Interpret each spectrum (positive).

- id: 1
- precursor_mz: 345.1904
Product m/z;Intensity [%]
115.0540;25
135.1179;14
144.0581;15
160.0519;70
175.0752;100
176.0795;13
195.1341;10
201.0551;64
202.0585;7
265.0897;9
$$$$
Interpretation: Not annotated. RT 267 s.

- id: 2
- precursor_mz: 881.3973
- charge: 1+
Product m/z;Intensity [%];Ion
145.0281;3;
177.0545;100;C10H9O3+
178.0580;11;
248.1290;3;
265.1547;87;C14H21N2O3+
266.1576;14;
291.1341;10;C15H19N2O4+
441.2022;86;
442.2059;24;
443.2092;4;
$$$$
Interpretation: Ion formula C48H57N4O12+; adduct and structure open. Likely class: Cinnamic acids and derivatives. Confidence 0.97. RT 273 s.

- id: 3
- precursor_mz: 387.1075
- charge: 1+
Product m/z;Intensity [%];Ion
147.0435;14;C9H7O2+
149.0596;15;C9H9O2+
150.0676;22;C9H10O2+•
193.0498;35;C10H9O4+
205.0505;15;C11H9O4+
308.0677;14;C18H12O5+•
311.0553;19;C17H11O6+ (C3H8O2 lost)
326.0784;100;C18H14O6+•
327.0823;21;
351.0862;20;C20H15O6+ (2 H2O lost)
$$$$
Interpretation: Likely formula C20H18O8 ([M+H]+, ion C20H19O8+). Confidence 0.97. RT 276 s.

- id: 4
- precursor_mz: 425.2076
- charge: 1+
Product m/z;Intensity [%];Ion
119.0483;5;C8H7O+
145.0274;39;C9H5O2+
146.0323;4;
147.0436;47;C9H7O2+
148.0431;6;
149.0605;6;C9H9O2+
177.0548;100;C10H9O3+
178.0583;10;
249.1581;13;C14H21N2O2+
279.1697;4;
$$$$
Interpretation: Likely formula C24H28N2O5 ([M+H]+, ion C24H29N2O5+). Likely class: Cinnamic acids and derivatives. Confidence 0.97. RT 281 s.
Candidates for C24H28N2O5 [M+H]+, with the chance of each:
  COc1cc(C=CC(=O)NCCCCCNC(=O)C=Cc2ccc(O)cc2)ccc1O (in silico): 22%
  something else: 78%

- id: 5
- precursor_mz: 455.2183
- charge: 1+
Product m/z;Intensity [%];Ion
117.0332;5;C8H5O+
145.0282;34;C9H5O2+
146.0309;3;
149.0588;4;C9H9O2+
177.0542;100;C10H9O3+
178.0582;16;
279.1709;10;C15H23N2O3+
280.1748;2;
$$$$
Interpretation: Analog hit: Diferuloyl putrescine | COc1cc(C=CC(=O)NCCCCNC(=O)C=Cc2ccc(O)c(OC)c2)ccc1O | [M+H]+ | delta +14.0157 | +CH2. (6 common, 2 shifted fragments) That gives C25H30N2O6 ([M+H]+). Suggests one more CH2 (methylated form or homolog). The scaffold is a hypothesis. RT 284 s.

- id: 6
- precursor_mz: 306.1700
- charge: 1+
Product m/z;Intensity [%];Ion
105.0344;9;C7H5O+
129.0695;7;C10H9+
143.0856;23;C11H11+
157.1009;12;C12H13+
171.0807;16;C12H11O+
185.0964;10;C13H13O+
185.1323;25;C14H17+
213.1277;100;C15H17O+ (C2H7NO3 lost)
214.1291;16;
231.1386;16;C15H19O2+ (C2H5NO2 lost)
$$$$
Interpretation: Ion formula C17H24NO4+; adduct and structure open. Confidence 0.98. RT 287 s.

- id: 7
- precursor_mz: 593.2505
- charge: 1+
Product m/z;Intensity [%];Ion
146.0560;4;
177.0556;20;C10H9O3+
178.0540;4;
207.0650;5;C11H11O4+
269.0759;4;C11H13N2O6+
301.1078;100;C17H17O5+
302.1086;20;
329.1004;18;C18H17O6+
330.1070;6;
359.1082;4;C14H19N2O9+
$$$$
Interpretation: Likely formula C32H36N2O9 ([M+H]+, ion C32H37N2O9+). Confidence 0.95. RT 289 s.
Candidates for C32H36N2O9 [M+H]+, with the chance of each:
  COc1cc(C=CC(=O)NCCCCNC(=O)C(=Cc2ccc(O)c(OC)c2)c2cc(OC)c(O)c(OC)c2)ccc1O (in silico): 20%
  something else: 80%

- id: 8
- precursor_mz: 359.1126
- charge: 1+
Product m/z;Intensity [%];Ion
137.0595;69;C8H9O2+
151.0385;60;C8H7O3+
189.0546;75;C11H9O3+
203.0337;28;C11H7O4+
207.0647;100;C11H11O4+
221.0450;30;C11H9O5+
293.0450;22;C17H9O5+ (C2H10O2 lost)
308.0679;74;C18H12O5+•
309.0737;35;
323.0905;63;C19H15O5+ (2 H2O lost)
$$$$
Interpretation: Likely formula C19H18O7 ([M+H]+, ion C19H19O7+). Confidence 0.98. RT 300 s.
Candidates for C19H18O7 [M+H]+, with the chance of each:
  COc1cc(CC(=O)c2cc(C=CC(=O)O)cc(OC)c2O)ccc1O: 13%
  something else: 87%

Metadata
Source given for the study: food metagenome
Acquired on: maXis
Preparation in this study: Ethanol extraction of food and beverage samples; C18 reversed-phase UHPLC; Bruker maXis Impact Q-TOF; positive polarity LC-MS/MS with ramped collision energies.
Material: food and beverage
Method: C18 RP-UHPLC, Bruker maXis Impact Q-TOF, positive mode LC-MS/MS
Extract: ethanol
Title: Global Foodomics dataset 3500
Tags: food
Accession: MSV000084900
